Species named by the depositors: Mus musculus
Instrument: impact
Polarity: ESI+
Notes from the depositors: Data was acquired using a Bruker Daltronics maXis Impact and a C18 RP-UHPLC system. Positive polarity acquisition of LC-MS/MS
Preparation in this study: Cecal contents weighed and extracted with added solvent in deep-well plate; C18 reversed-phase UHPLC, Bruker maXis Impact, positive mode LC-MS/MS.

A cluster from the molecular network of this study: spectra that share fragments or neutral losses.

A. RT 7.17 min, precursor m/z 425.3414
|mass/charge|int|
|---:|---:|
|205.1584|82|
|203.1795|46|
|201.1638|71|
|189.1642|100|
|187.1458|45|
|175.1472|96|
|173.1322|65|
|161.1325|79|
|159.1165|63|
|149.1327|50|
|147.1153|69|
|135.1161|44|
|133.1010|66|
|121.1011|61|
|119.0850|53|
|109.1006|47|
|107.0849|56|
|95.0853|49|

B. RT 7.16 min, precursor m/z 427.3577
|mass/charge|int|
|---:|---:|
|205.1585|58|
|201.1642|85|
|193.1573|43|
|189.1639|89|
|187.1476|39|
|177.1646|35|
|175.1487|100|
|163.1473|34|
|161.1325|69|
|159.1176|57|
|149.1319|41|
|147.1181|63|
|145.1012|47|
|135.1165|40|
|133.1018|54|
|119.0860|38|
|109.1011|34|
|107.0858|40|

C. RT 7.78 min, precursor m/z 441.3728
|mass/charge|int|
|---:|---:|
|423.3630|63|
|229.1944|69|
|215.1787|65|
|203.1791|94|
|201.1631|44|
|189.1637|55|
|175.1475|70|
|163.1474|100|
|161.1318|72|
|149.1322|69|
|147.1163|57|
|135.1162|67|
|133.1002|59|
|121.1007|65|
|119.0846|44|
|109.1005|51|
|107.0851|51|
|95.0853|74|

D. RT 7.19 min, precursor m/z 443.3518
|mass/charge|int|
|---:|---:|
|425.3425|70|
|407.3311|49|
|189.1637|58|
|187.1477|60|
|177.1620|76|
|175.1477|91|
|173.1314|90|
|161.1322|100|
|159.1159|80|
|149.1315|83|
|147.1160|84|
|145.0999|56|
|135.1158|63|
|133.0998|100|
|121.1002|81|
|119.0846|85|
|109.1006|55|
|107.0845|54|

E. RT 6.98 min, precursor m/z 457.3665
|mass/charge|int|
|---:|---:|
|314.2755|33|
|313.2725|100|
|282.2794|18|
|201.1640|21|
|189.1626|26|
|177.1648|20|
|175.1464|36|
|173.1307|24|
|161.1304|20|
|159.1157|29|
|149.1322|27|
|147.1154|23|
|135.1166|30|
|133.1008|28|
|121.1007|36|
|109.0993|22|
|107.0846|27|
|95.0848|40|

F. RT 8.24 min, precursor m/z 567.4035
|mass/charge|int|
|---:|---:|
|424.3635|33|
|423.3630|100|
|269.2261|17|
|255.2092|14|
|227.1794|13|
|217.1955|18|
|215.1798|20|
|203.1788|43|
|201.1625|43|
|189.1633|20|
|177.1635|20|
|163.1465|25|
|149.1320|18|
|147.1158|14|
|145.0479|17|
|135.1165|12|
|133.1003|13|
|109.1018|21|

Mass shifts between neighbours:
C - B: 14.0151 (+CH2)
E - C: 15.9937 (+O)
F - C: 126.0307 (+C6H6O3)
B - A: 2.0163 (+H2)
D - B: 15.9941 (+O)

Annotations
C: C30H48O2, seen as [M+H]+. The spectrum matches Soyaspongenol C, CC1(C)C=CC2(C)CCC3(C)C(=CCC4C5(C)CCC(O)C(C)(CO)C5CCC43C)C2C1 (MSI level 2). Class: Prenol lipids.
B: The ion is C29H47O2+. (p = 1.00)
E: Peaks explained: 175.1464 C13H19+, 121.1007 C9H13+, 95.0848 C7H11+. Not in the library, but it fragments like Soyaspongenol C (CC1(C)C=CC2(C)CCC3(C)C(=CCC4C5(C)CCC(O)C(C)(CO)C5CCC43C)C2C1) offset by +15.9949 = +O. Formula C30H48O3, [M+H]+. The scaffold is a hypothesis.
F: The ion is C36H55O5+. Class: Prenol lipids. (p = 1.00)
A: The ion is C29H45O2+.
D: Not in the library, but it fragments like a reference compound (C=C(C)C1CCC2(C(=O)O)CCC3(C)C(CCC4C5(C)CCC(=O)C(C)(C)C5C(O)CC43C)C12) offset by -27.9949 = -CO. That gives C29H46O3 ([M+H]+). Treat the relationship as a lead only.
